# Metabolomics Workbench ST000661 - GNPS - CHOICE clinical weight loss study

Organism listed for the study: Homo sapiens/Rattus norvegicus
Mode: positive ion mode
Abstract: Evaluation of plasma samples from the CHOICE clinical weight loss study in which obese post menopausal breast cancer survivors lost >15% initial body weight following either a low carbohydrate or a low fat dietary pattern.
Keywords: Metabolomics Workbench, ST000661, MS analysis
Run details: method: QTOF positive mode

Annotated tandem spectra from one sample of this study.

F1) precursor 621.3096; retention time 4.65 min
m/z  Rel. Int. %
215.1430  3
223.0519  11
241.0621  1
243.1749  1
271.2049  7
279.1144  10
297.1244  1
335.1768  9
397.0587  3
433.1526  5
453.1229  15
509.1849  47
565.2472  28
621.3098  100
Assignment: Assigned ions: 565.2472 C29H43O7P2+, 509.1849 C25H35O7P2+. Ion C33H51O7P2+, likely [M+H]+ of C33H50O7P2; structure open. Class: Benzene and substituted derivatives. Estimated probability 0.95.
Structure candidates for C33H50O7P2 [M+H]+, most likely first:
  CC(C)(C)c1ccc(OP2OCC3(CO2)COP(=O)(Oc2ccc(C(C)(C)C)cc2C(C)(C)C)OC3)c(C(C)(C)C)c1 (0.30)
  CC(C)(C)c1ccc(OP2(=O)OCC3(CO2)COP(=O)(c2ccc(C(C)(C)C)cc2C(C)(C)C)OC3)c(C(C)(C)C)c1 (in silico) (0.04)
  other (0.66)

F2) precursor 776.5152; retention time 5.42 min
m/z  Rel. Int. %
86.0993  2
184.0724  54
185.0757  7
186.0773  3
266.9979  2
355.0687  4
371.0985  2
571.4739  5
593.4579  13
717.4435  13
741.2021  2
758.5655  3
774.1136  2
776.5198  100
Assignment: Main product ions: 593.4579 C39H61O4+, 571.4739 C37H63O4+. Composition C42H76NNaO8P+; not identified further. Class: Glycerophospholipids. Estimated probability 0.93.

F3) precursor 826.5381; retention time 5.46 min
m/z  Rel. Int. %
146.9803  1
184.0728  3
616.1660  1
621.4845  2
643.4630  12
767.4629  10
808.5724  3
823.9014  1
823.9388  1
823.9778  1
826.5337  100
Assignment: Ion C46H78NNaO8P+, likely [M+Na]+ of C46H78NO8P; structure open. Estimated probability 0.95.

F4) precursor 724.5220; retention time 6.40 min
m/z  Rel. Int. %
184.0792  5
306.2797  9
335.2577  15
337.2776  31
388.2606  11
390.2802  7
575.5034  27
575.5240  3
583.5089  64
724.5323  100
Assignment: Composition C41H75NO7P+; not identified further. Class: Glycerophospholipids. Estimated probability 0.99.

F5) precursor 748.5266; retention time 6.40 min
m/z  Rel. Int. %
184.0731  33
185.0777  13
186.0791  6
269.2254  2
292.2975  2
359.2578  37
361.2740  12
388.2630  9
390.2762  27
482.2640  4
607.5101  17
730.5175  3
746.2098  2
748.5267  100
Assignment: Peaks explained: 730.5175 C43H73NO6P+, 607.5101 C41H67O3+, 390.2762 C20H41NO4P+, 361.2740 C23H37O3+, 359.2578 C23H35O3+, 184.0731 C5H15NO4P+. Composition C43H75NO7P+; not identified further. Class: Glycerophospholipids. Estimated probability 1.00.

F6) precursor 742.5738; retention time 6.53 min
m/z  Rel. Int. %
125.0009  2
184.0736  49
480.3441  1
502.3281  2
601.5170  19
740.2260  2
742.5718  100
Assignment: ether phosphatidylcholine; PC O-34:3; C42H80NO7P; [M+H]+.

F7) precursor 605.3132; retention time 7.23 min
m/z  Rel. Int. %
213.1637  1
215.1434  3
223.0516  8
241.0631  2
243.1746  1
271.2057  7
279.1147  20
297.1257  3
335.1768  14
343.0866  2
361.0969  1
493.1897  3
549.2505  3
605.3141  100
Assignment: Peaks explained: 279.1147 C15H20O3P+, 271.2057 C19H27O+, 223.0516 C11H12O3P+, 215.1434 C15H19O+. [M+H]+ of C33H50O6P2. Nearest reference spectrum Bis (2,4-di-tert-butylphenyl) pentaerythritol diphosphite, CC(C)(C)c1ccc(OP2OCC3(CO2)COP(Oc2ccc(C(C)(C)C)cc2C(C)(C)C)OC3)c(C(C)(C)C)c1; the fit is partial, so an isomer is as likely.

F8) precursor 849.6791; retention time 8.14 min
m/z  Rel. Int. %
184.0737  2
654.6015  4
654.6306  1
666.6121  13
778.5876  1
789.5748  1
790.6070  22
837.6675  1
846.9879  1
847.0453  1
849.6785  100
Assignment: Lipid SM 43:2;O2 (C48H95N2O6P, [M+Na]+); chains and positions are not fixed. Estimated probability 0.97.

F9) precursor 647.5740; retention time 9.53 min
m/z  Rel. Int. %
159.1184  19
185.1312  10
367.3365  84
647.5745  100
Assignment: Composition C45H75O2+; not identified further. Class: Steroids and steroid derivatives. Estimated probability 0.91.
Structure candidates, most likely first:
  C=C1CCC(OC(=O)CCCCCCCC=CCC=CCCCCC)CC1=CC=C1CCCC2(C)C1CCC2C(C)CCCC(C)C as [M+H]+ (0.22)
  CCCCCC=CCC=CCCCCCCCC(=O)OC1CCC2(C)C(=CC=C3C2CCC2(C)C3CCC2C(C)CCCC(C)C)C1 as [M+H]+ (0.11)
  CCCCCC=CCC=CCCCCCCCC(=O)OC1CCC2(C)C(=CCC3C2CCC2(C)C(C(C)CCC=C(C)C)CCC32)C1 as [M+H]+ (0.10)
  24-hydroxycholesterol 3-linoleoate, CCCCCC=CCC=CCCCCCCCC(=O)OC1CCC2(C)C(=CCC3C2CCC2(C)C(C(C)CCC(O)C(C)C)CCC32)C1 as [M+H-H2O]+ (0.06)
  CCCCCCC=CC=CCCCCCCCC(=O)OC1CCC2(C)C(=CCC3C2CCC2(C)C(C(C)C=CCC(C)C)CCC32)C1 as [M+H]+ (0.06)
  other (0.45)

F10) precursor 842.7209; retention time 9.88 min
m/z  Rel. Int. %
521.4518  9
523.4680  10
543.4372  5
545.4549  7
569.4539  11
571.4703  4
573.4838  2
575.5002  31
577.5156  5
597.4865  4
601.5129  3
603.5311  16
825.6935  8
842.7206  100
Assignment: triacylglycerol; TG 50:5; C53H92O6; [M+NH4]+.

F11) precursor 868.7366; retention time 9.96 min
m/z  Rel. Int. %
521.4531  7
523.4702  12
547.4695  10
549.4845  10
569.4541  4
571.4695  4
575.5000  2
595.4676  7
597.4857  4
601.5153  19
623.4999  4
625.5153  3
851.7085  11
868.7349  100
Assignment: Level 3: TG 52:6 | C55H94O6 | [M+NH4]+.

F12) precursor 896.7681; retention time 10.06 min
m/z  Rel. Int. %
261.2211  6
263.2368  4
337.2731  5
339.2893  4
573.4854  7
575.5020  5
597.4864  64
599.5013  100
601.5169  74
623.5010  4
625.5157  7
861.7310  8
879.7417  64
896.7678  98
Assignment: Level 3: TG 54:6 | C57H98O6 | [M+NH4]+.

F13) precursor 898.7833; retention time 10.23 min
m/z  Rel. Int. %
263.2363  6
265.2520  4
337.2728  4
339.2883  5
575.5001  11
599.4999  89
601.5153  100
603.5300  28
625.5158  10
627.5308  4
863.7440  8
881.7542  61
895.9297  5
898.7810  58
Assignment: Level 3: TG 54:5 | C57H100O6 | [M+NH4]+.
